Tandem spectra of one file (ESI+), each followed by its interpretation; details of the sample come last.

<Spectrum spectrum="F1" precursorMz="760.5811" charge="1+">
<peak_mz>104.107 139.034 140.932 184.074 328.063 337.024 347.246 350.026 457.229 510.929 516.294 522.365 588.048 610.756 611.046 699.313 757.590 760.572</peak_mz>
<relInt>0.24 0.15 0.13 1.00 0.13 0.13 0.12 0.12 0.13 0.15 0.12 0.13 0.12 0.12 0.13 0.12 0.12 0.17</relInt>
<label>"C5H14NO+" "" "" "" "" "" "C21H33NO3+•" "" "" "" "" "" "" "" "" "" "" ""</label>
</Spectrum>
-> [M+H]+ of PC 34:1, C42H82NO8P (rule-based lipid annotation). Eluted at 6.4 min.

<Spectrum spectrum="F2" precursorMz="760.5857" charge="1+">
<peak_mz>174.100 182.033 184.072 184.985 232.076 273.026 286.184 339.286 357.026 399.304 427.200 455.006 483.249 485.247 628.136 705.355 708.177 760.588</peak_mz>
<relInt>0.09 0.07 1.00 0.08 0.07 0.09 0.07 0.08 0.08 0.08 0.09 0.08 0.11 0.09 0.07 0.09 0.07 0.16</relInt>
<label>"" "" "" "C3H6O7P+" "" "" "" "" "" "" "" "" "" "" "" "" "" "C42H83NO8P+ precursor"</label>
</Spectrum>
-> Lipid: PC 34:1 (C42H82NO8P, [M+H]+). Eluted at 6.5 min.

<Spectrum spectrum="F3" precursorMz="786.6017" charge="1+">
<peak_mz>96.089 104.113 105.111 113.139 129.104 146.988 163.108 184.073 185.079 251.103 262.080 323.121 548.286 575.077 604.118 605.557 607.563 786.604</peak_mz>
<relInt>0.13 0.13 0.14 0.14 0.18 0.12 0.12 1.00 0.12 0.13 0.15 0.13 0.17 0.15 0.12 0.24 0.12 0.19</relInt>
<label>"" "" "" "" "" "" "" "" "" "C10H20O5P+" "" "" "" "" "" "" "C39H75O4+" "C44H85NO8P+ precursor"</label>
</Spectrum>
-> [M+H]+ of PC 36:2, C44H84NO8P (rule-based lipid annotation). Sum composition; the individual chains are not resolved. Eluted at 6.6 min.

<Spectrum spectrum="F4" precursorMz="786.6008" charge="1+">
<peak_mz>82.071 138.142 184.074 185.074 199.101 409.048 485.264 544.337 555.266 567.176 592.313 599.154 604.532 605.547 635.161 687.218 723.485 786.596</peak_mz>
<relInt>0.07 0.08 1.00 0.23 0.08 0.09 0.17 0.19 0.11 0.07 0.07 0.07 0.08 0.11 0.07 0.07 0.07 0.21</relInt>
<label>"" "" "" "" "" "" "" "C28H51NO7P+" "" "" "" "" "C38H70NO4+" "C39H73O4+" "" "" "" "C44H85NO8P+ precursor"</label>
</Spectrum>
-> phosphatidylcholine; PC 36:2; C44H84NO8P; [M+H]+. Eluted at 7.0 min.

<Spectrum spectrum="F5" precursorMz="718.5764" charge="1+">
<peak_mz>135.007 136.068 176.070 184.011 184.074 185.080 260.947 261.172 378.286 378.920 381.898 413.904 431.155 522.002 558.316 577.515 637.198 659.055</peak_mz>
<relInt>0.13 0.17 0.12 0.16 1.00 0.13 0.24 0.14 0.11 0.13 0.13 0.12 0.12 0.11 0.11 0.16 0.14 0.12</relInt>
<label>"" "" "C10H10NO2+" "" "" "" "" "C16H23NO2+•" "" "" "" "" "" "" "" "" "" ""</label>
</Spectrum>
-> ether phosphatidylcholine; PC O-32:1; C40H80NO7P; [M+H]+. Sum composition; the individual chains are not resolved. Eluted at 7.6 min.

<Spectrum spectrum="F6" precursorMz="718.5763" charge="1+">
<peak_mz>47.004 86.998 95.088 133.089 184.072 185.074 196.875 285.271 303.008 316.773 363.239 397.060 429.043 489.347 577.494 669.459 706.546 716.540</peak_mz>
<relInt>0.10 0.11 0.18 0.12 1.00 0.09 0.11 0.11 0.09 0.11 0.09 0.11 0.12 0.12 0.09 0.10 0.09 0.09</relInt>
<label>"" "" "" "" "" "" "" "" "" "" "" "" "" "" "C33H70O5P+" "" "" ""</label>
</Spectrum>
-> [M+H]+ of PC O-32:1, C40H80NO7P (rule-based lipid annotation). Eluted at 7.9 min.

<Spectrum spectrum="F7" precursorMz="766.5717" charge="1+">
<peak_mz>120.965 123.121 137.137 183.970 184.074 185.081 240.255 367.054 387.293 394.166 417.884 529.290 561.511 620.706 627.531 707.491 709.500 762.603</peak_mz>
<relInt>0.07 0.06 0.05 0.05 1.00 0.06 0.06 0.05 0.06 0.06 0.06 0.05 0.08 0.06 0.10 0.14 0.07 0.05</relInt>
<label>"" "" "" "" "" "C9H13O4+" "" "" "" "" "" "" "" "" "C41H71O4+" "" "" ""</label>
</Spectrum>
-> Lipid: PC O-36:5 (C44H80NO7P, [M+H]+). Eluted at 8.6 min.

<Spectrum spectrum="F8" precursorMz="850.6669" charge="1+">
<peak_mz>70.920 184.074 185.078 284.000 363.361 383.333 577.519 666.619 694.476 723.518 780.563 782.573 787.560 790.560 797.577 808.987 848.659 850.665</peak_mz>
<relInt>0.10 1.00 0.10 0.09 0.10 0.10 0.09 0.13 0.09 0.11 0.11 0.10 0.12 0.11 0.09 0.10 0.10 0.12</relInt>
<label>"" "" "" "" "C25H47O+" "C27H43O+" "C37H69O4+" "C45H80NO2+" "C39H69NO7P+" "C41H74NO7P+•" "" "" "" "" "" "" "" ""</label>
</Spectrum>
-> ether phosphatidylcholine; PC O-42:5; C50H92NO7P; [M+H]+. Eluted at 9.1 min.

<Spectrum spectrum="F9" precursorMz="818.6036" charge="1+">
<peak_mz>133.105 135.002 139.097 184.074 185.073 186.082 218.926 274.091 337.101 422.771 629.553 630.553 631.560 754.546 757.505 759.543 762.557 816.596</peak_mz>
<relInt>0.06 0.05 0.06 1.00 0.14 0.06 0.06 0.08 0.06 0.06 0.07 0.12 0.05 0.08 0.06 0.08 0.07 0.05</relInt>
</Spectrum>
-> [M+H]+ of PC O-40:7, C48H84NO7P (rule-based lipid annotation). Eluted at 9.4 min.

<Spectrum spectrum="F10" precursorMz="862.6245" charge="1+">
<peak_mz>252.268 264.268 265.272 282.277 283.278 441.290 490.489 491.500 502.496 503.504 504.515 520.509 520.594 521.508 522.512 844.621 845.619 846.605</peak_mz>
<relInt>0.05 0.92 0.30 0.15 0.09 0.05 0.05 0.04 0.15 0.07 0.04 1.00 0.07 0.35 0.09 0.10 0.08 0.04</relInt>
<label>"C17H34N+" "C18H34N+" "" "C18H36NO+" "" "" "" "" "C34H64NO+" "" "C34H66NO+" "C34H66NO2+" "" "" "" "" "" ""</label>
</Spectrum>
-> C46H87NO13, [M+H]+: Hex2Cer 18:1;O2/16:0 or an isomer (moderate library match). Double-bond positions are not determined. Compound class: dihexosylceramide. Eluted at 10.4 min.

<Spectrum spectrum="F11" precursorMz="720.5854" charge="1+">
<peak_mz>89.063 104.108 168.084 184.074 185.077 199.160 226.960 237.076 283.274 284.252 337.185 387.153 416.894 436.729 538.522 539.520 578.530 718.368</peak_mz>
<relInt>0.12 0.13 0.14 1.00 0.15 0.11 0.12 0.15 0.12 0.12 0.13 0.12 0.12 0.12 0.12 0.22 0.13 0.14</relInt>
<label>"" "" "" "" "" "" "" "" "" "" "" "" "" "" "C34H68NO3+" "C38H67O+" "C33H73NO4P+" ""</label>
</Spectrum>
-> Level 3: PC O-32:0 | C40H82NO7P | [M+H]+. Eluted at 10.4 min.

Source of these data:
Source: Homo sapiens
Instrument: maXis
Method: C18 reversed-phase, positive ESI, maXis qTOF
Material: sputum
Study: Cross Sectional CF Sputum Samples
